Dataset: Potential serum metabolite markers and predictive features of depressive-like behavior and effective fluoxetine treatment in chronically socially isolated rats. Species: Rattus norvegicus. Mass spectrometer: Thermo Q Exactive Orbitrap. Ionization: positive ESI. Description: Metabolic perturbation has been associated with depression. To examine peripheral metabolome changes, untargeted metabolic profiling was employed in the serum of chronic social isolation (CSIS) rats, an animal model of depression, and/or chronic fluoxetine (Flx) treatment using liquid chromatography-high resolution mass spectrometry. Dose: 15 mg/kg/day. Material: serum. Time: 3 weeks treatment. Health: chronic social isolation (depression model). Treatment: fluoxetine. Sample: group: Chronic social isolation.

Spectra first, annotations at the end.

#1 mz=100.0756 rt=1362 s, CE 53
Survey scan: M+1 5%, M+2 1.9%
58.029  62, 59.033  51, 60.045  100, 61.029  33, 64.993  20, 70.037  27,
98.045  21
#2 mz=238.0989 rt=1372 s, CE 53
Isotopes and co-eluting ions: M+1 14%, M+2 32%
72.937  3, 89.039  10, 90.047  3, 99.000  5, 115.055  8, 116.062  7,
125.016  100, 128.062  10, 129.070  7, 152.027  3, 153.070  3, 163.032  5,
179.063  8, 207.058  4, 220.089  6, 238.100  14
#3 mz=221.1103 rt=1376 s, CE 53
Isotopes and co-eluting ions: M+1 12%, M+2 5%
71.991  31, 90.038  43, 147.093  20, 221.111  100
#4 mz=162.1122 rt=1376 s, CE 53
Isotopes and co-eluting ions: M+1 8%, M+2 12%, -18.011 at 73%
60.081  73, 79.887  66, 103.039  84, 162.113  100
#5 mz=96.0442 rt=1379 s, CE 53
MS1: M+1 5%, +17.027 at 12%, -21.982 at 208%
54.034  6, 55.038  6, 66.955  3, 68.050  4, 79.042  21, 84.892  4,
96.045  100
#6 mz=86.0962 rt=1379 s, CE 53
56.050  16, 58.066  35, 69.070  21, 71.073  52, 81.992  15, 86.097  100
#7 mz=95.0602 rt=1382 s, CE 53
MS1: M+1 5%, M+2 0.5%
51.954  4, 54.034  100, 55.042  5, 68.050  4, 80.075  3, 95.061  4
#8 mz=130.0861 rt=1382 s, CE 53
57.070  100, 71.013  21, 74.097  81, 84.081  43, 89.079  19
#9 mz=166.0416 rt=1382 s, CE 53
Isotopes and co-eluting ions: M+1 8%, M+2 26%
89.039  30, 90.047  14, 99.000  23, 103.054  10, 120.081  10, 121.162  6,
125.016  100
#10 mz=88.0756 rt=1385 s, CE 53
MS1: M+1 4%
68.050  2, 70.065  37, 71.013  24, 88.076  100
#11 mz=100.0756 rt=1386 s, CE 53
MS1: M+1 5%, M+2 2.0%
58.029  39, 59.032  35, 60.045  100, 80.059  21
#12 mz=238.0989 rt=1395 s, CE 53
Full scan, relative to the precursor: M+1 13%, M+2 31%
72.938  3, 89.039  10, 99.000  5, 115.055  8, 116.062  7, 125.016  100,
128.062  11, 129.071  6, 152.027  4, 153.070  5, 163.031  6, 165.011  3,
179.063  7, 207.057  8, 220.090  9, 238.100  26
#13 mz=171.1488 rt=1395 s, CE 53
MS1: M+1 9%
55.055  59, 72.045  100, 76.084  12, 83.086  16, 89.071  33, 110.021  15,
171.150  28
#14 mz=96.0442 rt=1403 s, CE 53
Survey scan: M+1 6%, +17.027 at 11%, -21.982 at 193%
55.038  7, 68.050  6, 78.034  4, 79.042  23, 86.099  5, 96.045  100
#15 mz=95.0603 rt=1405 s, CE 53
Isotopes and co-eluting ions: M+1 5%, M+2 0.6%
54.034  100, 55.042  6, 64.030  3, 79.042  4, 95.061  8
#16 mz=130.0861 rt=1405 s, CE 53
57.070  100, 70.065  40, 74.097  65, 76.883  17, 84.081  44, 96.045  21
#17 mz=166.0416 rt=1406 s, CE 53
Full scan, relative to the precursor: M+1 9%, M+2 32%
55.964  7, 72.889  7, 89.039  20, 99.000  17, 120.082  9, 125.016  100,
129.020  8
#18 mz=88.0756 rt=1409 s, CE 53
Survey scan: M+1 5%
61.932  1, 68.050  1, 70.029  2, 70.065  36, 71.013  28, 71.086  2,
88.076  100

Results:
1 (100.0756): The ion is C5H10NO+.
Fragment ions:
  58.029 C2H4NO+ (C3H6 lost)
  60.045 C2H6NO+ (C3H4 lost)
2 (238.0989): Ketamine, C13H16ClNO, [M+H]+, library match (level 2). SMILES CNC1(c2ccccc2Cl)CCCCC1=O.
Fragment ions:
  89.039 C7H5+
  99.000 C5H4Cl+
  115.055 C9H7+
  125.016 C7H6Cl+ chlorobenzyl
  129.070 C10H9+
  152.027 C8H7ClN+ (C5H10O lost)
  163.032 C10H8Cl+ (C3H9NO lost)
  238.100 precursor
3 (221.1103): Xylazine, Cc1cccc(C)c1NC1=NCCCS1; C12H16N2S, [M+H]+. No standard was run.
Fragment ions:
  71.991 C2H2NS+
  90.038 C3H8NS+
  147.093 C9H11N2+ (C3H6S lost)
  221.111 precursor
Ranked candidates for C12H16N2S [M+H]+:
  Xylazine, Cc1cccc(C)c1NC1=NCCCS1 0.90
  none of these 0.10
4 (162.1122): The ion is C7H16NO3+.
Fragment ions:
  60.081 C3H10N+
  103.039 C4H7O3+ (C3H9N lost)
  162.113 precursor
5 (96.0442): The ion is C5H6NO+. Possibly formed in the source.
Fragment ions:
  54.034 C3H4N+ (C2H2O lost)
  68.050 C4H6N+ (CO lost)
  79.042 C5H5N+•
  96.045 precursor
6 (86.0962): The ion is C5H12N+.
Fragment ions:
  56.050 C3H6N+ (C2H6 lost)
  58.066 C3H8N+ (C2H4 lost)
  69.070 C5H9+ (NH3 lost)
  86.097 precursor
7 (95.0602): The ion is C5H7N2+.
Fragment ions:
  54.034 C3H4N+ (C2H3N lost)
  68.050 C4H6N+ (HCN lost)
  95.061 precursor
8 (130.0861): The ion is C6H12NO2+.
Fragment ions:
  57.070 C4H9+ (C2H3NO2 lost)
  71.013 C3H3O2+ (C3H9N lost)
  74.097 C4H12N+ (C2O2 lost)
  84.081 C5H10N+ (CH2O2 lost)
9 (166.0416): The ion is C9H9ClN+.
Fragment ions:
  89.039 C7H5+ (C2H4ClN lost)
  90.047 C7H6+•
  99.000 C5H4Cl+ (C4H5N lost)
  103.054 C8H7+ (CH2ClN lost)
  125.016 C7H6Cl+ (C2H3N lost)
10 (88.0756): Likely formula C4H9NO ([M+H]+, ion C4H10NO+).
Fragment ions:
  70.065 C4H8N+ (H2O lost)
  88.076 precursor
Ranked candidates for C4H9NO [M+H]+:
  2-(1-Aziridinyl)ethanol, OCCN1CC1 0.17
  pyrrolidin-3-ol, OC1CCNC1 0.06
  Morpholine, C1COCCN1 0.06
  3-aminobutan-2-one, CC(=O)C(C)N 0.04
  none of these 0.67
11 (100.0756): The ion is C5H10NO+.
Fragment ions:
  58.029 C2H4NO+ (C3H6 lost)
  60.045 C2H6NO+ (C3H4 lost)
12 (238.0989): Neutral formula C13H16ClNO ([M+H]+); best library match Ketamine, SMILES CNC1(c2ccccc2Cl)CCCCC1=O.
Fragment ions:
  89.039 C7H5+
  99.000 C5H4Cl+
  115.055 C9H7+
  125.016 C7H6Cl+ chlorobenzyl
  128.062 C10H8+•
  129.071 C10H9+
  152.027 C8H7ClN+ (C5H10O lost)
  163.031 C10H8Cl+ (C3H9NO lost)
  165.011 C9H6ClO+ (C4H11N lost)
  238.100 precursor
13 (171.1488): Likely formula C9H18N2O ([M+H]+, ion C9H19N2O+).
Fragment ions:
  55.055 C4H7+
  72.045 C3H6NO+ (C6H13N lost)
  83.086 C6H11+ (C3H8N2O lost)
  89.071 C3H9N2O+ (C6H10 lost)
  171.150 precursor
Ranked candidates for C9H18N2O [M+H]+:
  3-Cyclohexyl-1,1-dimethylurea, CN(C)C(=O)NC1CCCCC1 0.42
  none of these 0.58
14 (96.0442): The ion is C5H6NO+.
Fragment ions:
  68.050 C4H6N+ (CO lost)
  78.034 C5H4N+ (H2O lost)
  79.042 C5H5N+•
  96.045 precursor
Ranked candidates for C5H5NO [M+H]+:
  Pyridine-N-oxide, [O-][n+]1ccccc1 0.17
  [O-]C1C=CC=[N+]=C1 0.05
  3-hydroxypyridine, Oc1cccnc1 0.03
  none of these 0.75
15 (95.0603): The ion is C5H7N2+.
Fragment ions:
  54.034 C3H4N+ (C2H3N lost)
  95.061 precursor
16 (130.0861): Likely formula C6H11NO2 ([M+H]+, ion C6H12NO2+).
Fragment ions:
  57.070 C4H9+ (C2H3NO2 lost)
  70.065 C4H8N+ (C2H4O2 lost)
  74.097 C4H12N+ (C2O2 lost)
  84.081 C5H10N+ (CH2O2 lost)
  96.045 C5H6NO+ (CH6O lost)
Ranked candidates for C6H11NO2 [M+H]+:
  2-iminohexanoic acid, CCCCC(=N)C(=O)O 0.04
  2-imino-3-methylpentanoic acid, CCC(C)C(=N)C(=O)O 0.04
  Pipecolic acid, O=C(O)C1CCCCN1 0.03
  none of these 0.89
17 (166.0416): The ion is C9H9ClN+. Class: Benzene and substituted derivatives.
Fragment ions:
  89.039 C7H5+ (C2H4ClN lost)
  99.000 C5H4Cl+ (C4H5N lost)
  125.016 C7H6Cl+ (C2H3N lost)
18 (88.0756): Likely formula C4H9NO ([M+H]+, ion C4H10NO+).
Fragment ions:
  70.065 C4H8N+ (H2O lost)
  88.076 precursor
Ranked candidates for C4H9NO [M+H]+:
  2-(1-Aziridinyl)ethanol, OCCN1CC1 0.17
  pyrrolidin-3-ol, OC1CCNC1 0.06
  Morpholine, C1COCCN1 0.06
  3-aminobutan-2-one, CC(=O)C(C)N 0.04
  none of these 0.67
